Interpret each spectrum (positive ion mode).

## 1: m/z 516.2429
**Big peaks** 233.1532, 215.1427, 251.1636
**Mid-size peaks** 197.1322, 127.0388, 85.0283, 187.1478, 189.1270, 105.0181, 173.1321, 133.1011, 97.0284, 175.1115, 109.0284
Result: Fragment formulas: 251.1636 C15H23O3+, 233.1532 C15H21O2+, 215.1427 C15H19O+, 197.1322 C15H17+. Likely formula C24H34O11 ([M+NH4]+, ion C24H38NO11+). Estimated probability 0.94. Eluted at 315 s.

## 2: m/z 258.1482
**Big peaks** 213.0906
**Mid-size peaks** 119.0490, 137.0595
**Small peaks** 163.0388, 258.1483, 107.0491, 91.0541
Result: Composition C16H20NO2+; not identified further. Estimated probability 1.00. Eluted at 340 s.

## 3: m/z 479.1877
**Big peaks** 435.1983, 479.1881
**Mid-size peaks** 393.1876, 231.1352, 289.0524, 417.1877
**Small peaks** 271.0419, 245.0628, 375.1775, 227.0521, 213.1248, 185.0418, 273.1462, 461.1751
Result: Likely formula C22H32O10 ([M+Na]+, ion C22H32NaO10+). Estimated probability 0.97. Eluted at 346 s.
Possible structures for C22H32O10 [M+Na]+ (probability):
CC1=CC(=O)CC(C)(C)C1C=CC(C)OC1OC(COC(=O)CC(=O)O)C(O)C(O)C1O (in silico) (16%)
other (84%)

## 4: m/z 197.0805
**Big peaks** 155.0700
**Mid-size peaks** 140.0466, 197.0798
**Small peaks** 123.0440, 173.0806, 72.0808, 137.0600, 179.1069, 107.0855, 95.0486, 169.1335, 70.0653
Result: Composition C10H13O4+; not identified further. Estimated probability 1.00. Eluted at 324 s.

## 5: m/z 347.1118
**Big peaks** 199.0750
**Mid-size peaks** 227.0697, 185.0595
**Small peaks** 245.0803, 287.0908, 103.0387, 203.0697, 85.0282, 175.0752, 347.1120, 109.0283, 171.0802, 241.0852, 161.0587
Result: Composition C18H19O7+; not identified further. Estimated probability 0.99. Eluted at 336 s.

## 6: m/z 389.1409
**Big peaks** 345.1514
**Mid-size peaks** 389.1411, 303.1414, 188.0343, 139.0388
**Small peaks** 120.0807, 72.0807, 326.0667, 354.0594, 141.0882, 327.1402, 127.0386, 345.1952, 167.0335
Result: Likely formula C15H26O10 ([M+Na]+, ion C15H26NaO10+). Estimated probability 0.96. Eluted at 305 s.

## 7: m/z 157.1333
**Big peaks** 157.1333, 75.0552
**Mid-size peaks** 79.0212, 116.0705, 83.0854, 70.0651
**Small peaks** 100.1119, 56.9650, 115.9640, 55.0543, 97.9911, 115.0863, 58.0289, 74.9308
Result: Likely formula C8H16N2O ([M+H]+, ion C8H17N2O+). Estimated probability 0.97. Eluted at 317 s.
Possible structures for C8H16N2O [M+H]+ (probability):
1-cyclohexyl-3-methylurea, CNC(=O)NC1CCCCC1 (45%)
other (55%)

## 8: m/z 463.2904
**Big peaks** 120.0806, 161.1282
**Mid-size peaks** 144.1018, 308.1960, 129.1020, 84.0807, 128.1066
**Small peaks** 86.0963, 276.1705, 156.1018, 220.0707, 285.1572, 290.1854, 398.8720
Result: Fragments: 161.1282 C7H17N2O2+, 120.0806 C8H10N+. Likely formula C24H38N4O5 ([M+H]+, ion C24H39N4O5+). Estimated probability 1.00. Eluted at 338 s.
Possible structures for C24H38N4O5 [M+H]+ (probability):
COC(=O)C(CCCCN)NC(=O)C(Cc1ccccc1)NC(=O)C(CC(C)C)NC(C)=O (in silico) (14%)
CCC(C)C(NC(C)=O)C(=O)NC(Cc1ccccc1)C(=O)NC(CCCCN)C(=O)OC (in silico) (5%)
other (81%)

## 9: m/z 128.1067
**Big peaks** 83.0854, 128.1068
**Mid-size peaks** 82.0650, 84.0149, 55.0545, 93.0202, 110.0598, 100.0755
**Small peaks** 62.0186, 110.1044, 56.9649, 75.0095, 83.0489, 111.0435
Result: Composition C7H14NO+; not identified further. Estimated probability 1.00. Eluted at 307 s.
Possible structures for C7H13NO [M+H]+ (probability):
N-Cyclohexylformamide, O=CNC1CCCCC1 (38%)
Cyclohexanecarboxamide, NC(=O)C1CCCCC1 (6%)
other (56%)

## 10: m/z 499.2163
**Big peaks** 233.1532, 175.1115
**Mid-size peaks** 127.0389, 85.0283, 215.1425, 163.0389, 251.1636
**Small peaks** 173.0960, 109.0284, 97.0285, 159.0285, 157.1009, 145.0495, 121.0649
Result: Composition C24H35O11+; not identified further. Estimated probability 1.00. Eluted at 341 s.

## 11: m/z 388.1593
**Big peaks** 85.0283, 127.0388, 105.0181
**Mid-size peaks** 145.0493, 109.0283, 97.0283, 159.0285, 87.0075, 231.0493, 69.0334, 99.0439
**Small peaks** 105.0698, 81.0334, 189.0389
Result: Assigned ions: 127.0388 C6H7O3+, 105.0181 C3H5O4+, 85.0283 C4H5O2+. Likely formula C17H22O9 ([M+NH4]+, ion C17H26NO9+). Estimated probability 0.99. Eluted at 330 s.
Possible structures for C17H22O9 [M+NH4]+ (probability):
O=C(O)CC(=O)OCC1OC(OCCc2ccccc2)C(O)C(O)C1O (in silico) (15%)
other (85%)

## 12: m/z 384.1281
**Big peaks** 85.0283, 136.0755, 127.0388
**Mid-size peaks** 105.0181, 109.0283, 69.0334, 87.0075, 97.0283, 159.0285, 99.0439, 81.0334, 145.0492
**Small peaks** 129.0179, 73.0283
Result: Fragments: 136.0755 C8H10NO+, 127.0388 C6H7O3+, 105.0181 C3H5O4+, 85.0283 C4H5O2+. Composition C17H22NO9+; not identified further. Estimated probability 0.97. Eluted at 329 s.

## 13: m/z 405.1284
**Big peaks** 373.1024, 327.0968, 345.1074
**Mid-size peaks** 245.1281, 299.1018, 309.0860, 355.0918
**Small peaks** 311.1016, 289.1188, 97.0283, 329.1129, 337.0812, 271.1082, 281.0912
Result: Fragment formulas: 373.1024 C18H17N2O7+, 345.1074 C17H17N2O6+, 327.0968 C17H15N2O5+, 245.1281 C14H17N2O2+. Likely formula C19H20N2O8 ([M+H]+, ion C19H21N2O8+). Estimated probability 0.86. Eluted at 326 s.

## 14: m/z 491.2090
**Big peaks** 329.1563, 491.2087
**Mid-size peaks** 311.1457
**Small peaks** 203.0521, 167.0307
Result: Likely formula C20H36O12 ([M+Na]+, ion C20H36NaO12+). Estimated probability 0.98. Eluted at 337 s.

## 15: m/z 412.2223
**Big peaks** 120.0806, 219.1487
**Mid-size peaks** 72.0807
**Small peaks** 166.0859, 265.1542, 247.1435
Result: Likely formula C23H29N3O4 ([M+H]+, ion C23H30N3O4+). Estimated probability 1.00. Eluted at 334 s.
Possible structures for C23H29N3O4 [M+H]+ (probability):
Val-Phe-Phe, CC(C)C(N)C(=O)NC(Cc1ccccc1)C(=O)NC(Cc1ccccc1)C(=O)O (30%)
Phe-Val-Phe, CC(C)C(NC(=O)C(N)Cc1ccccc1)C(=O)NC(Cc1ccccc1)C(=O)O (4%)
other (66%)

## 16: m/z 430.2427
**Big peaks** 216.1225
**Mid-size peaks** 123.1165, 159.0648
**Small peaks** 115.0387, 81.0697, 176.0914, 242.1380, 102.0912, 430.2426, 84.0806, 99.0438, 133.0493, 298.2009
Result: Assigned ions: 216.1225 C10H18NO4+, 123.1165 C9H15+. Composition C21H36NO8+; not identified further. Estimated probability 0.99. Eluted at 309 s.

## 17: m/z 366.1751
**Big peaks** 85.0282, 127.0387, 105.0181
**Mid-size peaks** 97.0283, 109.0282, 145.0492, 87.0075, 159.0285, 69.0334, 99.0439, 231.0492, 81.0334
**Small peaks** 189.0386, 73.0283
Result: Likely formula C15H24O9 ([M+NH4]+, ion C15H28NO9+). Estimated probability 1.00. Eluted at 335 s.
Possible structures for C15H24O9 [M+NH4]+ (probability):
CCC=CCCOC1OC(COC(=O)CC(=O)O)C(O)C(O)C1O (43%)
other (57%)

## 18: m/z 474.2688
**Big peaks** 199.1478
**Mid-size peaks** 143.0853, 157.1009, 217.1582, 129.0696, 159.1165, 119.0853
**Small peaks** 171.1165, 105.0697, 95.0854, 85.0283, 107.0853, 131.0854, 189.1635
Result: Likely formula C23H36O9 ([M+NH4]+, ion C23H40NO9+). Estimated probability 0.99. Eluted at 341 s.

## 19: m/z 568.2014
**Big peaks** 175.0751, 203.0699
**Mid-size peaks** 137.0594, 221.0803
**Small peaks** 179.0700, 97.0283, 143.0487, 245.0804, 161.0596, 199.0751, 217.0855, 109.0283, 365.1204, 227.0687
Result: Likely formula C26H30O13 ([M+NH4]+, ion C26H34NO13+). Estimated probability 0.96. Eluted at 337 s.

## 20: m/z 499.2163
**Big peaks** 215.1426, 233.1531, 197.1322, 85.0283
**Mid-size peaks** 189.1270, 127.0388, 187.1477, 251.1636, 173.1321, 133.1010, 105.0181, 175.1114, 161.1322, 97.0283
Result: Composition C24H35O11+; not identified further. Estimated probability 0.97. Eluted at 315 s.

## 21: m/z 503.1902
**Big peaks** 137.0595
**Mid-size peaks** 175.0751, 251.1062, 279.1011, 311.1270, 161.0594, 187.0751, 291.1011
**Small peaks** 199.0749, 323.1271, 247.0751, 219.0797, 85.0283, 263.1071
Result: Fragment formulas: 251.1062 C17H15O2+, 175.0751 C11H11O2+, 137.0595 C8H9O2+. Composition C26H31O10+; not identified further. Estimated probability 1.00. Eluted at 296 s.

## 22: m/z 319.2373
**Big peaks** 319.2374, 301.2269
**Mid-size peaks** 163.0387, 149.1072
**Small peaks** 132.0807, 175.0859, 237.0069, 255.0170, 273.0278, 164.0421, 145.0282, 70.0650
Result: Likely formula C19H30N2O2 ([M+H]+, ion C19H31N2O2+). Estimated probability 0.99. Eluted at 331 s.

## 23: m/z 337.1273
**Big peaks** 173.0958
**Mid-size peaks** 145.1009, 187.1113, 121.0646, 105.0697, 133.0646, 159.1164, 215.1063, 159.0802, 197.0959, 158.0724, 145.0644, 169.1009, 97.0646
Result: Peaks explained: 187.1113 C13H15O+, 173.0958 C12H13O+, 145.1009 C11H13+, 121.0646 C8H9O+. Likely formula C17H20O7 ([M+H]+, ion C17H21O7+). Estimated probability 0.81. Eluted at 341 s.

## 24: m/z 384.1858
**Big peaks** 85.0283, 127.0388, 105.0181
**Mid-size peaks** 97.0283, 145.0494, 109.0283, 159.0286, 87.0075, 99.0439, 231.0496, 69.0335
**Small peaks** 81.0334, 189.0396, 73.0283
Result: Likely formula C15H26O10 ([M+NH4]+, ion C15H30NO10+). Estimated probability 1.00. Eluted at 305 s.
Possible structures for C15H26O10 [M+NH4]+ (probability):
CCCCOCCOC1OC(COC(=O)CC(=O)O)C(O)C(O)C1O (in silico) (19%)
other (81%)

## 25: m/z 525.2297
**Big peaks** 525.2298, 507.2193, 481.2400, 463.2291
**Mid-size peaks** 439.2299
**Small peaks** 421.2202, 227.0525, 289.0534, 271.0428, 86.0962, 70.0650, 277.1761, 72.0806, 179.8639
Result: Likely formula C24H38O11 ([M+Na]+, ion C24H38NaO11+). Estimated probability 0.95. Eluted at 324 s.

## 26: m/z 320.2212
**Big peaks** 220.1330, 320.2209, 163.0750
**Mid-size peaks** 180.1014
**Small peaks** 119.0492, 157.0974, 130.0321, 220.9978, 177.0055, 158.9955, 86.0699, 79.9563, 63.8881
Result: Peaks explained: 220.1330 C13H18NO2+, 180.1014 C10H14NO2+, 163.0750 C10H11O2+. Likely formula C19H29NO3 ([M+H]+, ion C19H30NO3+). Likely class: Benzene and substituted derivatives. Estimated probability 0.96. Eluted at 341 s.
Possible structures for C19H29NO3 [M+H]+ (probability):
Cc1ccc(C(=O)OCCN2C(C)(C)CC(O)CC2(C)C)cc1 (in silico) (15%)
other (85%)

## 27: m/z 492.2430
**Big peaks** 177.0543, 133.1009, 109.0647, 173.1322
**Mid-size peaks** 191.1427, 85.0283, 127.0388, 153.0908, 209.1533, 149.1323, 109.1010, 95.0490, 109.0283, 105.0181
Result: Likely formula C22H34O11 ([M+NH4]+, ion C22H38NO11+). Estimated probability 0.98. Eluted at 293 s.

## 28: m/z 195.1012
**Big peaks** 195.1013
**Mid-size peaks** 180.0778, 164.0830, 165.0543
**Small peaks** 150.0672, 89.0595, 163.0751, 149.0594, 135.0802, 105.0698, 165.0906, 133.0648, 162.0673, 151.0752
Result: Composition C11H15O3+; not identified further. Estimated probability 1.00. Eluted at 335 s.

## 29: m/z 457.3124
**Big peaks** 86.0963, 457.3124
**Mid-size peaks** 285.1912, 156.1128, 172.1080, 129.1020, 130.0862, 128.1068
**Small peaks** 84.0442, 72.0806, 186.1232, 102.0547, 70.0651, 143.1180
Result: Peaks explained: 285.1912 C13H25N4O3+, 86.0963 C5H12N+. Likely formula C21H40N6O5 ([M+H]+, ion C21H41N6O5+). Estimated probability 0.96. Eluted at 302 s.

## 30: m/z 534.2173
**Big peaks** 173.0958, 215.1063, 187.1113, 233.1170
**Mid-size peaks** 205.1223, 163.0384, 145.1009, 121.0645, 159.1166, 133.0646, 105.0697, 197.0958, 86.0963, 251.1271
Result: Composition C23H36NO13+; not identified further. Estimated probability 1.00. Eluted at 344 s.

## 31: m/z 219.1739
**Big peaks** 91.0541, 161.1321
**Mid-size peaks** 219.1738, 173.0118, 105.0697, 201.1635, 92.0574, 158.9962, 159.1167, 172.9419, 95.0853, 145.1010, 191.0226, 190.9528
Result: Fragment formulas: 201.1635 C15H21+, 161.1321 C12H17+, 159.1167 C12H15+, 105.0697 C8H9+, 95.0853 C7H11+, 91.0541 C7H7+. Composition C15H23O+; not identified further. Estimated probability 1.00. Eluted at 293 s.

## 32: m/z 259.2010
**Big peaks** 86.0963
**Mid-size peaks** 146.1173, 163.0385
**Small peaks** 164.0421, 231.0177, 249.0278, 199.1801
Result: Likely formula C13H26N2O3 ([M+H]+, ion C13H27N2O3+). Estimated probability 0.99. Eluted at 316 s.
Possible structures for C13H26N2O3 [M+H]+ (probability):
Leu-leu-ome, COC(=O)C(CC(C)C)NC(=O)C(N)CC(C)C (18%)
other (82%)

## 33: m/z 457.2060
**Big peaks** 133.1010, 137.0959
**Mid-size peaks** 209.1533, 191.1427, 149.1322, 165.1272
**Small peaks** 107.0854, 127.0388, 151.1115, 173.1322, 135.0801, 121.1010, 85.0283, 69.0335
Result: Fragment formulas: 209.1533 C13H21O2+, 191.1427 C13H19O+, 165.1272 C11H17O+, 149.1322 C11H17+, 137.0959 C9H13O+, 133.1010 C10H13+. Composition C22H33O10+; not identified further. Estimated probability 1.00. Eluted at 344 s.

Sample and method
Species: Nicotiana benthamiana
Instrument: Q Exactive
Preparation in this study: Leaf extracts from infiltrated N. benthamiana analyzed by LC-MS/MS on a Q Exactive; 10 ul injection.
Material: leaf
Genotype: expressing PmSPS1 and PmSPS2
Treatment: cinnamic acid-d6 injection
Study: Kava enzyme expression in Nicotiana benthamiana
Tags: isotope labeling, Nicotiana benthamiana expression, kavalactone biosynthesis
MassIVE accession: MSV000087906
